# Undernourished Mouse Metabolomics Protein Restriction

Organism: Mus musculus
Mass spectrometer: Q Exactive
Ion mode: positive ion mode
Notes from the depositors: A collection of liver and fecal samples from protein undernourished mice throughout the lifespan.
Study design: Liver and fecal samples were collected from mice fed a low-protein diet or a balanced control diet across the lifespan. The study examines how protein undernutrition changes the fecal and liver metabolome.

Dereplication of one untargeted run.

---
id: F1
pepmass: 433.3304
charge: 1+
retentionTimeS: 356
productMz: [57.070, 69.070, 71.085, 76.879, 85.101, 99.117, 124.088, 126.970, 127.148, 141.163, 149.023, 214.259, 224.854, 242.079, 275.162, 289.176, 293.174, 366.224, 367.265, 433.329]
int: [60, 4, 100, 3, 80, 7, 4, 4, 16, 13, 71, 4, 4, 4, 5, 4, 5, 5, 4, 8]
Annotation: Ion formula C27H45O4+; adduct and structure open. Class: Benzene and substituted derivatives.
Peak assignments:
  433.329 precursor
  293.174 C17H25O4+ (C10H20 lost)
  275.162 C17H23O3+ (C10H22O lost)
  149.023 C8H5O3+
  141.163 C10H21+
  127.148 C9H19+
  99.117 C7H15+
  85.101 C6H13+
  71.085 C5H11+
  57.070 C4H9+

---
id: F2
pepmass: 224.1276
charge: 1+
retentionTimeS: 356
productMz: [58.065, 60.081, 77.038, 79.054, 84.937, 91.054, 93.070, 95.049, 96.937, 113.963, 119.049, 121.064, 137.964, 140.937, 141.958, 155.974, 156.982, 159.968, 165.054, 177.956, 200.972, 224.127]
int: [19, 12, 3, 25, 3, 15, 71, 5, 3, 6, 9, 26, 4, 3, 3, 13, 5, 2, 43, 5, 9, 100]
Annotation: Ion formula C12H18NO3+; adduct and structure open.
Possible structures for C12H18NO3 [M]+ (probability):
  tyrosine betaine, C[N+](C)(C)C(Cc1ccc(O)cc1)C(=O)O (0.10)
  C[N+](C)(C)CC(OC(=O)O)c1ccccc1 (in silico) (0.05)
  none of these (0.85)
Peak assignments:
  224.127 precursor
  165.054 C9H9O3+ (C3H9N lost)
  121.064 C8H9O+ (C4H9NO2 lost)
  119.049 C8H7O+ (C4H11NO2 lost)
  95.049 C6H7O+ (C6H11NO2 lost)
  93.070 C7H9+ (C5H9NO3 lost)
  91.054 C7H7+ (C5H11NO3 lost)
  79.054 C6H7+ (C6H11NO3 lost)
  60.081 C3H10N+ (C9H8O3 lost)
  58.065 C3H8N+ (C9H10O3 lost)

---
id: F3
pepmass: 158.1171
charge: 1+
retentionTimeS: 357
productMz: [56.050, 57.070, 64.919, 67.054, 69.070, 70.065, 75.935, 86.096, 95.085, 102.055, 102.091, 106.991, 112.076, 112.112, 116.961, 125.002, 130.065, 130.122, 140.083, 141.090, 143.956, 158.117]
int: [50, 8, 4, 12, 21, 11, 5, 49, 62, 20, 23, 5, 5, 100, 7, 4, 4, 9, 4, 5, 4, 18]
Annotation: Ion formula C8H16NO2+; adduct and structure open.
Possible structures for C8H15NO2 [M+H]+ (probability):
  2-aminooct-4-enoic acid, CCCC=CCC(N)C(=O)O (0.13)
  2-amino-6-methylhept-5-enoic acid, CC(C)=CCCC(N)C(=O)O (0.03)
  none of these (0.84)
Peak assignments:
  158.117 precursor
  141.090 C8H13O2+ (NH3 lost)
  130.122 C7H16NO+ (CO lost)
  112.112 C7H14N+ (CH2O2 lost)
  112.076 C6H10NO+ (C2H6O lost)
  102.091 C5H12NO+ (C3H4O lost)
  102.055 C4H8NO2+ (C4H8 lost)
  95.085 C7H11+ (CH5NO2 lost)
  86.096 C5H12N+ (C3H4O2 lost)
  70.065 C4H8N+ (C4H8O2 lost)
  69.070 C5H9+ (C3H7NO2 lost)
  67.054 C5H7+ (C3H9NO2 lost)
  57.070 C4H9+ (C4H7NO2 lost)
  56.050 C3H6N+ (C5H10O2 lost)

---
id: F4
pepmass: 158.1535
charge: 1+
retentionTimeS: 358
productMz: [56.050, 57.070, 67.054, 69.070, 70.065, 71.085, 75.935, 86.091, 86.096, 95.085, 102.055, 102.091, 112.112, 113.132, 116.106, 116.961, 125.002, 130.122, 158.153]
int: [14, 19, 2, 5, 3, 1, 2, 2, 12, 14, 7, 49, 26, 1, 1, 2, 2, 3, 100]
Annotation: Likely formula C9H19NO ([M+H]+, ion C9H20NO+).
Peak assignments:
  158.153 precursor
  130.122 C7H16NO+ (C2H4 lost)
  112.112 C7H14N+ (C2H6O lost)
  102.091 C5H12NO+ (C4H8 lost)
  95.085 C7H11+ (C2H9NO lost)
  86.096 C5H12N+ (C4H8O lost)
  70.065 C4H8N+ (C5H12O lost)
  69.070 C5H9+ (C4H11NO lost)
  67.054 C5H7+ (C4H13NO lost)
  57.070 C4H9+ (C5H11NO lost)
  56.050 C3H6N+ (C6H14O lost)

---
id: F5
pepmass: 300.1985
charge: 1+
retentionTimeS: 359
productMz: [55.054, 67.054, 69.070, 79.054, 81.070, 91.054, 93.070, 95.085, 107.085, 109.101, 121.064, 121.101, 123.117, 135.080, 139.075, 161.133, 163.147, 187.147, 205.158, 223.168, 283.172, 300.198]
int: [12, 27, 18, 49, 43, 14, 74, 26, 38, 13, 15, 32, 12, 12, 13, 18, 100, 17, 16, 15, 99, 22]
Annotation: Ion formula C16H30NO2S+; adduct and structure open.
Peak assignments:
  300.198 precursor
  283.172 C16H27O2S+ (NH3 lost)
  223.168 C14H23O2+ (C2H7NS lost)
  205.158 C14H21O+ (C2H9NOS lost)
  187.147 C14H19+ (C2H11NO2S lost)
  163.147 C12H19+ (C4H11NO2S lost)
  161.133 C12H17+ (C4H13NO2S lost)
  139.075 C8H11O2+ (C8H19NS lost)
  135.080 C9H11O+ (C7H19NOS lost)
  123.117 C9H15+ (C7H15NO2S lost)
  121.101 C9H13+ (C7H17NO2S lost)
  121.064 C8H9O+ (C8H21NOS lost)
  109.101 C8H13+ (C8H17NO2S lost)
  107.085 C8H11+ (C8H19NO2S lost)
  95.085 C7H11+
  93.070 C7H9+
  91.054 C7H7+
  81.070 C6H9+
  79.054 C6H7+
  69.070 C5H9+
  67.054 C5H7+
  55.054 C4H7+

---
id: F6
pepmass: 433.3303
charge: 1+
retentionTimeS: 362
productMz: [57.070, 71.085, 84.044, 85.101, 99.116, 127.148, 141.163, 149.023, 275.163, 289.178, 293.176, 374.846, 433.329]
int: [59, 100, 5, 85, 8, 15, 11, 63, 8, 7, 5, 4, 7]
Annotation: Ion formula C27H45O4+; adduct and structure open. Class: Benzene and substituted derivatives.
Peak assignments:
  433.329 precursor
  275.163 C17H23O3+ (C10H22O lost)
  149.023 C8H5O3+
  141.163 C10H21+
  127.148 C9H19+
  99.116 C7H15+
  85.101 C6H13+
  71.085 C5H11+
  57.070 C4H9+

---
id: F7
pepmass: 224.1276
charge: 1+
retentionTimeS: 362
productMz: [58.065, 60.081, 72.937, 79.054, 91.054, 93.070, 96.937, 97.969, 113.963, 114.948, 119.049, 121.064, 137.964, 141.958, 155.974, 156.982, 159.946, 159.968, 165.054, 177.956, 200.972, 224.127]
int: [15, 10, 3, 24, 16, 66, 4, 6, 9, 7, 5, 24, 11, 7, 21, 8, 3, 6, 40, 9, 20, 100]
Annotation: Ion formula C12H18NO3+; adduct and structure open.
Peak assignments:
  224.127 precursor
  165.054 C9H9O3+ (C3H9N lost)
  121.064 C8H9O+ (C4H9NO2 lost)
  119.049 C8H7O+ (C4H11NO2 lost)
  93.070 C7H9+ (C5H9NO3 lost)
  91.054 C7H7+ (C5H11NO3 lost)
  79.054 C6H7+ (C6H11NO3 lost)
  60.081 C3H10N+ (C9H8O3 lost)
  58.065 C3H8N+ (C9H10O3 lost)

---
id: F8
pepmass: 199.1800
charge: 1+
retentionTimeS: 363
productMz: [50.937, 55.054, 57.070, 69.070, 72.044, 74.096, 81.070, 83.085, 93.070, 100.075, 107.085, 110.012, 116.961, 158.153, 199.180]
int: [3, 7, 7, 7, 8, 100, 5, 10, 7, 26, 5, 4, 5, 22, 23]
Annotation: Likely formula C11H22N2O ([M+H]+, ion C11H23N2O+). Class: Organic carbonic acids and derivatives.
Possible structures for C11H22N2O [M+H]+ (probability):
  3-cyclohexyl-1,1-diethylurea, CCN(CC)C(=O)NC1CCCCC1 (0.20)
  none of these (0.80)
Peak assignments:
  199.180 precursor
  158.153 C9H20NO+ (C2H3N lost)
  107.085 C8H11+ (C3H12N2O lost)
  100.075 C5H10NO+ (C6H13N lost)
  93.070 C7H9+ (C4H14N2O lost)
  83.085 C6H11+ (C5H12N2O lost)
  81.070 C6H9+ (C5H14N2O lost)
  74.096 C4H12N+ (C7H11NO lost)
  72.044 C3H6NO+ (C8H17N lost)
  69.070 C5H9+ (C6H14N2O lost)
  57.070 C4H9+ (C7H14N2O lost)
  55.054 C4H7+ (C7H16N2O lost)

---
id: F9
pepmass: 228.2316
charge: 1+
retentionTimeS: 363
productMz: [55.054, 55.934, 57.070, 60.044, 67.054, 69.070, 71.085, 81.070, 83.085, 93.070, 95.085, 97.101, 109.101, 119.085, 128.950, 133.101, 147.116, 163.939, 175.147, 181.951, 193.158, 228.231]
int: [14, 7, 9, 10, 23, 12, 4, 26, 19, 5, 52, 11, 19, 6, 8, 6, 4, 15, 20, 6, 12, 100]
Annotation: Likely formula C14H29NO ([M+H]+, ion C14H30NO+).
Possible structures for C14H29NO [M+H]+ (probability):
  2-aminotetradec-3-en-1-ol, CCCCCCCCCCC=CC(N)CO (0.27)
  none of these (0.73)
Peak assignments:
  228.231 precursor
  109.101 C8H13+ (C6H17NO lost)
  97.101 C7H13+ (C7H17NO lost)
  95.085 C7H11+ (C7H19NO lost)
  93.070 C7H9+ (C7H21NO lost)
  83.085 C6H11+ (C8H19NO lost)
  81.070 C6H9+ (C8H21NO lost)
  71.085 C5H11+ (C9H19NO lost)
  69.070 C5H9+ (C9H21NO lost)
  67.054 C5H7+ (C9H23NO lost)
  60.044 C2H6NO+ (C12H24 lost)
  57.070 C4H9+ (C10H21NO lost)
  55.054 C4H7+ (C10H23NO lost)

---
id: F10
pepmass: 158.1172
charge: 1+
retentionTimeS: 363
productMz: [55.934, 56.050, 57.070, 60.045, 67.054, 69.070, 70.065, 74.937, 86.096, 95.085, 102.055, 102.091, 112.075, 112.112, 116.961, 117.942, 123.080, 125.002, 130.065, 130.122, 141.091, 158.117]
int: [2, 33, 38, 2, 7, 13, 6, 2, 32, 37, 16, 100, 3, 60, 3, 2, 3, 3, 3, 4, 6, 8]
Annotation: Likely formula C8H15NO2 ([M+H]+, ion C8H16NO2+).
Peak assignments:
  158.117 precursor
  141.091 C8H13O2+ (NH3 lost)
  112.112 C7H14N+ (CH2O2 lost)
  102.091 C5H12NO+ (C3H4O lost)
  102.055 C4H8NO2+ (C4H8 lost)
  95.085 C7H11+ (CH5NO2 lost)
  86.096 C5H12N+ (C3H4O2 lost)
  70.065 C4H8N+ (C4H8O2 lost)
  69.070 C5H9+ (C3H7NO2 lost)
  67.054 C5H7+ (C3H9NO2 lost)
  57.070 C4H9+ (C4H7NO2 lost)
  56.050 C3H6N+ (C5H10O2 lost)

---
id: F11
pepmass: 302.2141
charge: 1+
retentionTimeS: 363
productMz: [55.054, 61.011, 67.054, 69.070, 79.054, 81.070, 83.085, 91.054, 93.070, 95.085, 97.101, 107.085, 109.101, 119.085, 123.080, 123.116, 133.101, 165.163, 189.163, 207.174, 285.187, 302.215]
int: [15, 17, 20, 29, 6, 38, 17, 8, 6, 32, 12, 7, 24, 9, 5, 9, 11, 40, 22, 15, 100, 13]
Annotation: Tentative composition C16H32NO2S+.
Peak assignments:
  302.215 precursor
  285.187 C16H29O2S+ (NH3 lost)
  207.174 C14H23O+ (C2H9NOS lost)
  189.163 C14H21+ (C2H11NO2S lost)
  165.163 C12H21+ (C4H11NO2S lost)
  133.101 C10H13+ (C6H19NO2S lost)
  123.116 C9H15+ (C7H17NO2S lost)
  123.080 C8H11O+ (C8H21NOS lost)
  119.085 C9H11+ (C7H21NO2S lost)
  109.101 C8H13+ (C8H19NO2S lost)
  107.085 C8H11+ (C8H21NO2S lost)
  97.101 C7H13+
  95.085 C7H11+
  93.070 C7H9+
  91.054 C7H7+
  83.085 C6H11+
  81.070 C6H9+
  79.054 C6H7+
  69.070 C5H9+
  67.054 C5H7+
  61.011 C2H5S+
  55.054 C4H7+

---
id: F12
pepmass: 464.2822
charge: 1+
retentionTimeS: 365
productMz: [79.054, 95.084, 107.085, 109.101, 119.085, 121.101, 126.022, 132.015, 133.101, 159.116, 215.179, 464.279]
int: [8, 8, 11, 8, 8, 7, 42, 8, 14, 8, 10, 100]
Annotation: Ion formula C26H42NO4S+; adduct and structure open. Class: Steroids and steroid derivatives.
Peak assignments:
  464.279 precursor
  215.179 C16H23+
  159.116 C12H15+
  133.101 C10H13+
  126.022 C2H8NO3S+
  121.101 C9H13+
  119.085 C9H11+
  109.101 C8H13+
  107.085 C8H11+
  95.084 C7H11+
  79.054 C6H7+

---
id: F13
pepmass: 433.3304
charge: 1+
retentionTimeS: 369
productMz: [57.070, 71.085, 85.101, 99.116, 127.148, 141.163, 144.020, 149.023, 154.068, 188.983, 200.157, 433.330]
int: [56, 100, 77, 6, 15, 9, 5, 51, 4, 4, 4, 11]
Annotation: Ion formula C27H45O4+; adduct and structure open. Class: Benzene and substituted derivatives.
Peak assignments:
  433.330 precursor
  149.023 C8H5O3+
  141.163 C10H21+
  127.148 C9H19+
  99.116 C7H15+
  85.101 C6H13+
  71.085 C5H11+
  57.070 C4H9+

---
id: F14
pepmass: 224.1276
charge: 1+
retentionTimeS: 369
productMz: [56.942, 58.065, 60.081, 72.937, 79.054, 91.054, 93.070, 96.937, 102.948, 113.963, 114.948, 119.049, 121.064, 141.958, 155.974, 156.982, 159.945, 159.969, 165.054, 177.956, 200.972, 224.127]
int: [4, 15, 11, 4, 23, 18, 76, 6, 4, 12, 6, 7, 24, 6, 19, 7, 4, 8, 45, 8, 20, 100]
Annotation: Ion formula C12H18NO3+; adduct and structure open.
Peak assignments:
  224.127 precursor
  165.054 C9H9O3+ (C3H9N lost)
  121.064 C8H9O+ (C4H9NO2 lost)
  119.049 C8H7O+ (C4H11NO2 lost)
  93.070 C7H9+ (C5H9NO3 lost)
  91.054 C7H7+ (C5H11NO3 lost)
  79.054 C6H7+ (C6H11NO3 lost)
  60.081 C3H10N+ (C9H8O3 lost)
  58.065 C3H8N+ (C9H10O3 lost)

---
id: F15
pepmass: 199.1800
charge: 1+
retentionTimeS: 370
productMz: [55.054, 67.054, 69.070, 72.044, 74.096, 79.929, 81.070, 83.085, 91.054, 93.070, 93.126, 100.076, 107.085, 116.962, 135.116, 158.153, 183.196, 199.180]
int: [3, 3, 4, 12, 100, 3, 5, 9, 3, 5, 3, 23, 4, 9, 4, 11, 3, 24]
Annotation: Likely formula C11H22N2O ([M+H]+, ion C11H23N2O+). Class: Organic carbonic acids and derivatives.
Possible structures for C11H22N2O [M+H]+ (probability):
  3-cyclohexyl-1,1-diethylurea, CCN(CC)C(=O)NC1CCCCC1 (0.20)
  none of these (0.80)
Peak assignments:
  199.180 precursor
  158.153 C9H20NO+ (C2H3N lost)
  100.076 C5H10NO+ (C6H13N lost)
  93.070 C7H9+ (C4H14N2O lost)
  83.085 C6H11+ (C5H12N2O lost)
  81.070 C6H9+ (C5H14N2O lost)
  74.096 C4H12N+ (C7H11NO lost)
  72.044 C3H6NO+ (C8H17N lost)
  69.070 C5H9+ (C6H14N2O lost)

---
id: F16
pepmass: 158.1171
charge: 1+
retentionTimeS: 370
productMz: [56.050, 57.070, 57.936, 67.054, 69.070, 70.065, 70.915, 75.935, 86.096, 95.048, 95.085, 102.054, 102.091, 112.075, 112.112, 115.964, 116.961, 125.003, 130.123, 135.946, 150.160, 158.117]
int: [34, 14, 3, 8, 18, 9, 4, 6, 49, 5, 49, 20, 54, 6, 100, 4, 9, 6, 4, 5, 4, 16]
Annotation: Ion formula C8H16NO2+; adduct and structure open.
Possible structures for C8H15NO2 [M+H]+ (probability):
  2-aminooct-4-enoic acid, CCCC=CCC(N)C(=O)O (0.12)
  2-amino-6-methylhept-5-enoic acid, CC(C)=CCCC(N)C(=O)O (0.03)
  none of these (0.85)
Peak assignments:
  158.117 precursor
  112.112 C7H14N+ (CH2O2 lost)
  112.075 C6H10NO+ (C2H6O lost)
  102.091 C5H12NO+ (C3H4O lost)
  102.054 C4H8NO2+ (C4H8 lost)
  95.085 C7H11+ (CH5NO2 lost)
  95.048 C6H7O+ (C2H9NO lost)
  86.096 C5H12N+ (C3H4O2 lost)
  70.065 C4H8N+ (C4H8O2 lost)
  69.070 C5H9+ (C3H7NO2 lost)
  67.054 C5H7+ (C3H9NO2 lost)
  57.070 C4H9+ (C4H7NO2 lost)
  56.050 C3H6N+ (C5H10O2 lost)

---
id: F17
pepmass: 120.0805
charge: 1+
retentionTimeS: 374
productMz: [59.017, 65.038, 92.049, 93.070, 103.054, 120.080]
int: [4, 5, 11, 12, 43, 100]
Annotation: Ion formula C8H10N+; adduct and structure open.
Peak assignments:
  120.080 precursor
  103.054 C8H7+ (NH3 lost)
  93.070 C7H9+ (HCN lost)
  92.049 C6H6N+ (C2H4 lost)
  65.038 C5H5+ (C3H5N lost)

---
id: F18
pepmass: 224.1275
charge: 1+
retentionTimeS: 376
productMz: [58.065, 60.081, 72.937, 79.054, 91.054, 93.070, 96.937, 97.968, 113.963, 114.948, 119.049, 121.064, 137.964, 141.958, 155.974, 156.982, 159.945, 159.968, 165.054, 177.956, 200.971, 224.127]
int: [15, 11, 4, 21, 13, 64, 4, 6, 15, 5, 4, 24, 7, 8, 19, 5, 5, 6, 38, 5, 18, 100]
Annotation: Ion formula C12H18NO3+; adduct and structure open.
Peak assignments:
  224.127 precursor
  165.054 C9H9O3+ (C3H9N lost)
  121.064 C8H9O+ (C4H9NO2 lost)
  119.049 C8H7O+ (C4H11NO2 lost)
  93.070 C7H9+ (C5H9NO3 lost)
  91.054 C7H7+ (C5H11NO3 lost)
  79.054 C6H7+ (C6H11NO3 lost)
  60.081 C3H10N+ (C9H8O3 lost)
  58.065 C3H8N+ (C9H10O3 lost)

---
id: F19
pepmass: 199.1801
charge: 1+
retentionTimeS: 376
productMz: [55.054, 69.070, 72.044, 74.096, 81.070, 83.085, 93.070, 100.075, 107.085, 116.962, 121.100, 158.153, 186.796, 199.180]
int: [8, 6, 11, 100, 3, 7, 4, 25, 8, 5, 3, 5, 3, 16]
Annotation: Likely formula C11H22N2O ([M+H]+, ion C11H23N2O+). Class: Organic carbonic acids and derivatives.
Possible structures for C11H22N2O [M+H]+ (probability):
  3-cyclohexyl-1,1-diethylurea, CCN(CC)C(=O)NC1CCCCC1 (0.20)
  none of these (0.80)
Peak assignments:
  199.180 precursor
  158.153 C9H20NO+ (C2H3N lost)
  107.085 C8H11+ (C3H12N2O lost)
  100.075 C5H10NO+ (C6H13N lost)
  93.070 C7H9+ (C4H14N2O lost)
  83.085 C6H11+ (C5H12N2O lost)
  74.096 C4H12N+ (C7H11NO lost)
  72.044 C3H6NO+ (C8H17N lost)
  69.070 C5H9+ (C6H14N2O lost)
  55.054 C4H7+ (C7H16N2O lost)

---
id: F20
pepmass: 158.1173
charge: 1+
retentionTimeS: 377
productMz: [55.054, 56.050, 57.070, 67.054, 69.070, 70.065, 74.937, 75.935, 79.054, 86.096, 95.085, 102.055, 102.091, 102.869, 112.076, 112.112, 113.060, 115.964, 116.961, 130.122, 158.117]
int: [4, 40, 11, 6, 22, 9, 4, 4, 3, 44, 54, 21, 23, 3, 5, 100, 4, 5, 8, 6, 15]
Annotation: Ion formula C8H16NO2+; adduct and structure open.
Possible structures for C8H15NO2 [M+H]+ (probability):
  2-aminooct-4-enoic acid, CCCC=CCC(N)C(=O)O (0.12)
  2-amino-6-methylhept-5-enoic acid, CC(C)=CCCC(N)C(=O)O (0.03)
  none of these (0.85)
Peak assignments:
  158.117 precursor
  130.122 C7H16NO+ (CO lost)
  112.112 C7H14N+ (CH2O2 lost)
  112.076 C6H10NO+ (C2H6O lost)
  102.091 C5H12NO+ (C3H4O lost)
  102.055 C4H8NO2+ (C4H8 lost)
  95.085 C7H11+ (CH5NO2 lost)
  86.096 C5H12N+ (C3H4O2 lost)
  70.065 C4H8N+ (C4H8O2 lost)
  69.070 C5H9+ (C3H7NO2 lost)
  67.054 C5H7+ (C3H9NO2 lost)
  57.070 C4H9+ (C4H7NO2 lost)
  56.050 C3H6N+ (C5H10O2 lost)
